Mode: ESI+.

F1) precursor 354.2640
strong (>30%): 354.265 [precursor] 132.102 [C6H14NO2+] 86.097 [C5H12N+]
medium (5-30%): 336.253 223.169 [C14H23O2+] 205.159 [C14H21O+] 187.148 177.164 149.133 [C11H17+] 145.101 135.117 [C10H15+] 125.096 [C8H13O+] 121.101 [C9H13+] 111.081 [C7H11O+] 109.102 [C8H13+] 107.086 [C8H11+] 95.086 [C7H11+] 93.070 [C7H9+] 81.071 [C6H9+] 79.055 [C6H7+]
weak (<5%): 147.116 131.085 119.086 97.066 [C6H9O+]
Annotation: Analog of FA 14:1 amide of leucine; mass difference +13.9793, +O -H2. Formula C20H35NO4, [M+H]+. Likely change: CH2 oxidized to a carbonyl. The scaffold is a hypothesis. Eluted at 338 s.

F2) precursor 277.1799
strong (>30%): 137.060 [C8H9O2+]
medium (5-30%): 277.180 [precursor] 231.175 [C16H23O+ (loss of CH2O2)] 203.180 [C15H23+ (loss of C2H2O3)] 161.096 [C11H13O+] 147.117 [C11H15+] 135.117 [C10H15+] 121.102 [C9H13+] 111.044 [C6H7O2+] 109.065 [C7H9O+] 107.086 [C8H11+] 93.070 [C7H9+] 81.071 [C6H9+] 79.055 [C6H7+]
weak (<5%): 175.112 [C12H15O+] 133.101 [C10H13+] 95.086 [C7H11+]
Annotation: The ion is C17H25O3+. Eluted at 344 s.

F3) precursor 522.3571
strong (>30%): 184.073 [C5H15NO4P+]
medium (5-30%): 504.369 236.149 86.097 [C5H12N+]
weak (<5%): 125.000 [C2H6O4P+]
Annotation: The ion is C26H53NO7P+. Class: Glycerophospholipids. Eluted at 350 s.

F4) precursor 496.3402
strong (>30%): 184.073 [C5H15NO4P+] 104.107 [C5H14NO+]
medium (5-30%): 496.340 [precursor] 478.330 [C24H49NO6P+ (loss of H2O)] 125.000 [C2H6O4P+] 86.097 [C5H12N+]
Annotation: Lipid: LPC 16:0 (C24H50NO7P, [M+H]+). Eluted at 351 s.

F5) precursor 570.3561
strong (>30%): 184.073 [C5H15NO4P+] 104.107 [C5H14NO+]
medium (5-30%): 570.356 [precursor] 552.344 125.000 [C2H6O4P+] 86.097 [C5H12N+]
Annotation: Fragments are those of a lysophosphatidylcholine. Mass fits LPC 22:5, C30H52NO7P, as [M+H]+. Eluted at 353 s.

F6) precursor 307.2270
strong (>30%): 307.227 [precursor] 289.217 [C19H29O2+ (loss of H2O)] 165.127 [C11H17O+]
medium (5-30%): 271.206 261.222 [C18H29O+ (loss of CH2O2)] 251.165 [C15H23O3+ (loss of C4H8)] 191.143 [C13H19O+] 177.128 [C12H17O+] 173.133 [C13H17+] 163.111 [C11H15O+] 131.085 [C10H11+] 121.101 [C9H13+] 119.086 [C9H11+] 109.102 [C8H13+] 109.065 [C7H9O+] 107.086 [C8H11+] 105.070 [C8H9+] 99.081 [C6H11O+] 95.086 [C7H11+] 93.070 [C7H9+] 90.977 81.070 [C6H9+] 79.055 [C6H7+]
weak (<5%): 187.149 [C14H19+] 145.101 [C11H13+] 141.132 129.012 91.055 [C7H7+]
Annotation: The ion is C19H31O3+. Eluted at 354 s.
Possible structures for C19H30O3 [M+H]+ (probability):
- 9-(3-methyl-5-pentylfuran-2-yl)non-8-enoic acid, CCCCCc1cc(C)c(C=CCCCCCCC(=O)O)o1, p=0.17
- something else, p=0.83

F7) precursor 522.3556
strong (>30%): 184.073 [C5H15NO4P+] 104.107 [C5H14NO+]
medium (5-30%): 522.357 [precursor] 504.345 [C26H51NO6P+ (loss of H2O)] 125.000 [C2H6O4P+] 86.097 [C5H12N+]
Annotation: Level 3: LPC 18:1 | C26H52NO7P | [M+H]+. Eluted at 366 s.

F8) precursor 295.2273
strong (>30%): 277.216 179.143 [C12H19O+] 135.117 [C10H15+] 93.070 [C7H9+]
medium (5-30%): 163.112 [C11H15O+] 161.133 [C12H17+] 158.964 151.112 [C10H15O+] 149.132 [C11H17+] 133.101 [C10H13+] 121.101 [C9H13+] 119.086 [C9H11+] 109.102 [C8H13+] 107.086 [C8H11+] 107.050 [C7H7O+] 105.070 [C8H9+] 99.081 [C6H11O+] 97.065 [C6H9O+] 95.086 [C7H11+] 91.055 [C7H7+] 90.977 83.086 [C6H11+] 83.050 [C5H7O+] 81.071 [C6H9+] 79.055 [C6H7+]
weak (<5%): 221.153 97.102 [C7H13+] 95.050 [C6H7O+]
Annotation: Likely formula C18H30O3 ([M+H]+, ion C18H31O3+). Eluted at 383 s.

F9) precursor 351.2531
strong (>30%): 333.243 315.232 305.249 [C20H33O2+ (loss of CH2O2)] 287.237 163.112 [C11H15O+] 97.065 [C6H9O+]
medium (5-30%): 351.250 263.202 [C17H27O2+ (loss of C4H8O2)] 189.128 [C13H17O+] 175.112 [C12H15O+] 165.127 [C11H17O+] 161.097 [C11H13O+] 159.117 [C12H15+] 151.112 [C10H15O+] 149.133 [C11H17+] 147.117 [C11H15+] 137.096 [C9H13O+] 135.117 [C10H15+] 133.102 [C10H13+] 131.086 [C10H11+] 121.101 [C9H13+] 121.065 [C8H9O+] 109.101 [C8H13+] 107.086 [C8H11+] 105.071 [C8H9+] 95.086 [C7H11+] 93.071 [C7H9+] 81.071 [C6H9+]
Annotation: The ion is C21H35O4+. Eluted at 383 s.

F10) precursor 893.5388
strong (>30%): 210.149 [C12H20NO2+]
medium (5-30%): 893.542 [precursor] 684.396 412.243 [C15H34N5O8+] 225.160 [C12H21N2O2+] 168.102 [C9H14NO2+] 126.055 [C6H8NO2+]
weak (<5%): 397.235 [C20H33N2O6+] 170.082 [C8H12NO3+] 142.086 [C7H12NO2+]
Annotation: Likely formula C48H72N6O10 ([M+H]+, ion C48H73N6O10+). Class: Peptidomimetics. Eluted at 402 s.
Possible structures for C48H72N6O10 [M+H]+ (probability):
- Homodolastatin 16, CCC(C)C1C(=O)N2CCCC2C(=O)NC(C(C)Cc2ccccc2)C(=O)N2CCCC2C(=O)NC(C(C)C)C(C)C(=O)OC(C)C(=O)N2CCCC2C(=O)OC(C(C)C)C(=O)N1C, p=0.45
- CCC(C)C1C(=O)N2CCCC2C(=O)NC(C(C)Cc2ccccc2)C(=O)C2CCC(N2)C(=O)NC(C(C)C)C(C)C(=O)OC(C)C(=O)N2CCCC2C(=O)OC(C(C)C)C(=O)N1C, p=0.10
- something else, p=0.45

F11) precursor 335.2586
strong (>30%): 335.258 [precursor] 317.248 [C21H33O2+ (loss of H2O)] 165.128 [C11H17O+]
medium (5-30%): 289.254 [C20H33O+ (loss of CH2O2)] 279.195 177.128 [C12H17O+] 161.133 [C12H17+] 159.117 [C12H15+] 147.117 [C11H15+] 145.101 [C11H13+] 133.101 [C10H13+] 119.086 [C9H11+] 109.101 [C8H13+] 109.065 [C7H9O+] 107.086 [C8H11+] 105.070 [C8H9+] 95.086 [C7H11+] 81.070 [C6H9+]
weak (<5%): 271.239 137.096 [C9H13O+] 135.117 [C10H15+] 131.086 [C10H11+] 107.844 99.081 [C6H11O+] 95.050 [C6H7O+] 93.071 [C7H9+] 91.055 [C7H7+] 87.110
Annotation: The ion is C21H35O3+. Eluted at 403 s.

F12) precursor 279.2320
strong (>30%): 95.086 [C7H11+] 81.071 [C6H9+]
medium (5-30%): 279.232 [precursor] 219.058 149.133 [C11H17+] 149.024 127.112 [C8H15O+] 123.118 [C9H15+] 121.102 [C9H13+] 119.086 [C9H11+] 109.102 [C8H13+] 107.086 [C8H11+] 99.081 [C6H11O+] 93.071 [C7H9+] 80.949 79.055 [C6H7+]
weak (<5%): 83.086 [C6H11+]
Annotation: The ion is C18H31O2+. Class: Fatty Acyls. Eluted at 405 s.

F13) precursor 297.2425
strong (>30%): 109.102 [C8H13+] 95.086 [C7H11+] 81.071 [C6H9+]
medium (5-30%): 297.241 [precursor] 279.232 261.222 [C18H29O+ (loss of 2 H2O)] 232.929 147.117 [C11H15+] 137.133 [C10H17+] 135.117 [C10H15+] 127.112 [C8H15O+] 123.117 [C9H15+] 121.102 [C9H13+] 107.086 [C8H11+] 99.081 [C6H11O+] 93.071 [C7H9+] 83.087 [C6H11+]
weak (<5%): 161.133 [C12H17+] 79.055 [C6H7+]
Annotation: The ion is C18H33O3+. Eluted at 405 s.

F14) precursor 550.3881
strong (>30%): 184.073 [C5H15NO4P+] 104.107 [C5H14NO+]
medium (5-30%): 550.388 [precursor] 532.377 [C28H55NO6P+ (loss of H2O)] 125.000 [C2H6O4P+] 86.097 [C5H12N+]
Annotation: lysophosphatidylcholine; LPC 20:1; C28H56NO7P; [M+H]+. Eluted at 409 s.

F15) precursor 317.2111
strong (>30%): 317.209 [precursor] 133.065 [C9H9O+] 113.060 [C6H9O2+] 107.050 [C7H7O+] 105.070 [C8H9+]
medium (5-30%): 308.135 203.143 [C14H19O+] 193.087 [C11H13O3+] 187.149 [C14H19+] 175.148 [C13H19+] 169.101 [C13H13+] 161.132 [C12H17+] 159.065 155.086 [C12H11+] 147.081 [C10H11O+] 141.071 [C11H9+] 141.055 [C7H9O3+] 131.086 [C10H11+] 129.070 [C10H9+] 119.086 [C9H11+] 117.070 [C9H9+] 109.101 [C8H13+] 95.086 [C7H11+] 95.050 [C6H7O+] 93.071 [C7H9+] 91.055 [C7H7+] 81.071 [C6H9+] 79.055 [C6H7+]
Annotation: The ion is C20H29O3+. Eluted at 410 s.

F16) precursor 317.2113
strong (>30%): 133.065 [C9H9O+] 113.060 [C6H9O2+] 107.050 [C7H7O+] 105.070 [C8H9+]
medium (5-30%): 317.210 [precursor] 253.195 203.144 [C14H19O+] 169.101 [C13H13+] 161.133 [C12H17+] 157.102 [C12H13+] 155.085 [C12H11+] 147.081 [C10H11O+] 145.101 [C11H13+] 141.055 [C7H9O3+] 133.101 131.086 [C10H11+] 129.071 [C10H9+] 119.086 [C9H11+] 117.070 [C9H9+] 109.102 [C8H13+] 97.065 [C6H9O+] 95.086 [C7H11+] 95.050 [C6H7O+] 93.070 [C7H9+] 91.055 [C7H7+] 87.045 [C4H7O2+] 81.071 [C6H9+] 79.055 [C6H7+]
Annotation: The ion is C20H29O3+. Eluted at 419 s.

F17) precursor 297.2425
strong (>30%): 233.227 [C17H29+ (loss of CH2O2 + H2O)] 149.133 [C11H17+] 135.117 [C10H15+] 121.102 [C9H13+] 109.102 [C8H13+] 107.086 [C8H11+] 95.086 [C7H11+] 93.070 [C7H9+] 83.086 [C6H11+] 81.071 [C6H9+] 79.055 [C6H7+]
medium (5-30%): 297.240 [precursor] 279.233 [C18H31O2+ (loss of H2O)] 261.221 243.211 232.929 167.143 [C11H19O+] 163.148 [C12H19+] 163.112 [C11H15O+] 151.149 [C11H19+] 149.096 [C10H13O+] 147.117 [C11H15+] 137.133 [C10H17+] 133.101 [C10H13+] 131.086 [C10H11+] 123.117 [C9H15+] 97.102 [C7H13+] 97.065 [C6H9O+]
Annotation: The ion is C18H33O3+. Eluted at 424 s.

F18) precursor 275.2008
strong (>30%): 275.201 [precursor] 133.101 [C10H13+] 119.086 [C9H11+] 105.070 [C8H9+] 95.086 [C7H11+] 91.055 [C7H7+]
medium (5-30%): 257.190 [C18H25O+ (loss of H2O)] 239.179 229.159 [C16H21O+ (loss of C2H6O)] 197.133 [C15H17+ (loss of C3H10O2)] 173.133 [C13H17+] 171.117 [C13H15+] 169.102 161.132 [C12H17+] 159.117 [C12H15+] 157.102 [C12H13+] 147.117 [C11H15+] 145.102 [C11H13+] 135.117 [C10H15+] 131.086 [C10H11+] 129.070 [C10H9+] 121.102 [C9H13+] 117.070 [C9H9+] 109.102 [C8H13+] 107.086 [C8H11+] 93.071 [C7H9+] 81.071 [C6H9+] 79.055 [C6H7+]
Annotation: The ion is C18H27O2+. Class: Fatty Acyls. Eluted at 428 s.

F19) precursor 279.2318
strong (>30%): 279.232 [precursor] 169.122 [C10H17O2+] 123.117 [C9H15+] 109.102 [C8H13+] 95.086 [C7H11+] 81.071 [C6H9+]
medium (5-30%): 261.222 [C18H29O+ (loss of H2O)] 219.058 173.132 155.143 [C10H19O+] 149.132 149.023 147.117 [C11H15+] 137.132 [C10H17+] 137.096 [C9H13O+] 135.117 [C10H15+] 133.102 [C10H13+] 127.112 [C8H15O+] 121.102 [C9H13+] 119.086 [C9H11+] 113.060 [C6H9O2+] 107.086 [C8H11+] 97.102 [C7H13+] 93.070 [C7H9+] 91.055 [C7H7+] 83.086 [C6H11+] 80.949 79.055 [C6H7+]
Annotation: The ion is C18H31O2+. Class: Fatty Acyls. Eluted at 432 s.

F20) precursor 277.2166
strong (>30%): 277.216 [precursor] 135.117 [C10H15+] 121.102 [C9H13+] 107.086 [C8H11+] 93.070 [C7H9+] 79.055 [C6H7+]
medium (5-30%): 250.869 235.170 [C15H23O2+ (loss of C3H6)] 163.149 [C12H19+] 159.117 [C12H15+] 149.133 [C11H17+] 147.116 147.083 133.102 [C10H13+] 131.086 [C10H11+] 119.087 [C9H11+] 117.070 [C9H9+] 109.102 [C8H13+] 105.071 [C8H9+] 97.102 [C7H13+] 95.086 [C7H11+] 95.050 [C6H7O+] 91.055 [C7H7+] 83.087 [C6H11+] 81.071 [C6H9+]
Annotation: The ion is C18H29O2+. Eluted at 459 s.

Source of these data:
Source: Stachytarpheta cayennensis
Mass spectrometer: Q Exactive
Preparation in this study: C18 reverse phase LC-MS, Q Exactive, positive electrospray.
This injection: extract: methanol-water (4:1); material: plant; method: C18 reverse phase, positive mode, Q Exactive; latitude and longitude as deposited: 21.64 N, 158.07 W
Project: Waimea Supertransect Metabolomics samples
